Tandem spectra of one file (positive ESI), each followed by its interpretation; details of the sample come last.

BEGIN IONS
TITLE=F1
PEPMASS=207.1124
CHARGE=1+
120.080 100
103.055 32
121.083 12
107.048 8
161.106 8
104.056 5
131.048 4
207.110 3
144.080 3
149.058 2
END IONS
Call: Ion C11H15N2O2+, likely [M+H]+ of C11H14N2O2; structure open. Class: Carboxylic acids and derivatives. (p = 0.96). Retention time: 1.1 min.
Peak assignments: 207.110 C11H15N2O2+ precursor; 161.106 C10H13N2+ (CH2O2 lost); 131.048 C9H7O+ (C2H8N2O lost); 120.080 C8H10N+ (C3H5NO2 lost); 107.048 C7H7O+ (C4H8N2O lost); 103.055 C8H7+ (C3H8N2O2 lost)
Structure candidates for C11H14N2O2 [M+H]+, most likely first: CC(N)=NC(Cc1ccccc1)C(=O)O (in silico), p=17%; none of these, p=83%

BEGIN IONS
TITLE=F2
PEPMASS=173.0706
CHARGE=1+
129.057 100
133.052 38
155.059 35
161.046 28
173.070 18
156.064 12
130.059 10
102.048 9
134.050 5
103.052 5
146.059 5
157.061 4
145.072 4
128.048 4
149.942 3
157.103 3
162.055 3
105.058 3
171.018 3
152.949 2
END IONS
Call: Ion C10H9N2O+, likely [M+H]+ of C10H8N2O; structure open. (p = 0.97). Retention time: 1.2 min.
Peak assignments: 173.070 C10H9N2O+ precursor; 155.059 C10H7N2+ (H2O lost); 146.059 C9H8NO+ (HCN lost)
Structure candidates for C10H8N2O [M+H]+, most likely first: 4-quinolylaldoxime, ON=Cc1ccnc2ccccc12, p=9%; N-(quinolin-6-ylmethylidene)hydroxylamine, ON=Cc1ccc2ncccc2c1, p=6%; none of these, p=85%

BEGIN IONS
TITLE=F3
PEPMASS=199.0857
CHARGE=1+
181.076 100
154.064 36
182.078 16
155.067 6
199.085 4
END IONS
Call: Ion C12H11N2O+, likely [M+H]+ of C12H10N2O; structure open. (p = 0.97). Retention time: 2.6 min.
Peak assignments: 199.085 C12H11N2O+ precursor; 181.076 C12H9N2+ (H2O lost); 154.064 C11H8N+ (CH3NO lost)
Structure candidates for C12H10N2O [M+H]+, most likely first: OCc1nccc2c1[nH]c1ccccc12, p=19%; 9H-pyrido[3,4-b]indol-3-ylmethanol, OCc1cc2c(cn1)[nH]c1ccccc12, p=12%; none of these, p=69%

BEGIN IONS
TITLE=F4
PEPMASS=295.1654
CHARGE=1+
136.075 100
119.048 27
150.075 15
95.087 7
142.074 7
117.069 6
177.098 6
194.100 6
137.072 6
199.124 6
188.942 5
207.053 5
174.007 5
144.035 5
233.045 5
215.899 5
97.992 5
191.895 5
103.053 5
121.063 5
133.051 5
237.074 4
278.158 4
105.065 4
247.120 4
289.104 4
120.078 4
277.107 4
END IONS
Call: Ion C15H23N2O4+, likely [M+H]+ of C15H22N2O4; structure open. Class: Carboxylic acids and derivatives. (p = 0.94). Retention time: 2.8 min.
Peak assignments: 150.075 C5H12NO4+ (C10H11N lost); 136.075 C8H10NO+ (C7H13NO3 lost); 119.048 C8H7O+ (C7H16N2O3 lost); 117.069 C9H9+ (C6H14N2O4 lost); 105.065 C3H9N2O2+ (C12H14O2 lost); 103.053 C8H7+ (C7H16N2O4 lost); 95.087 C7H11+

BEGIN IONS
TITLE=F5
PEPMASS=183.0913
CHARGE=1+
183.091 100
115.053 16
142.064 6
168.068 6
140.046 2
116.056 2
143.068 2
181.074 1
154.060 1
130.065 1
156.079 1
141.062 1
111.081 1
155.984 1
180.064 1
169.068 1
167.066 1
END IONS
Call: Composition C12H11N2+; not identified further. Class: Harmala alkaloids. (p = 1.00). Retention time: 2.8 min.
Peak assignments: 183.091 C12H11N2+ precursor; 142.064 C10H8N+ (C2H3N lost); 130.065 C9H8N+ (C3H3N lost); 115.053 C9H7+ (C3H4N2 lost)

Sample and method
Source: Actinomycetes
Dataset: T ISH SEVEN STRAIN MODELLING
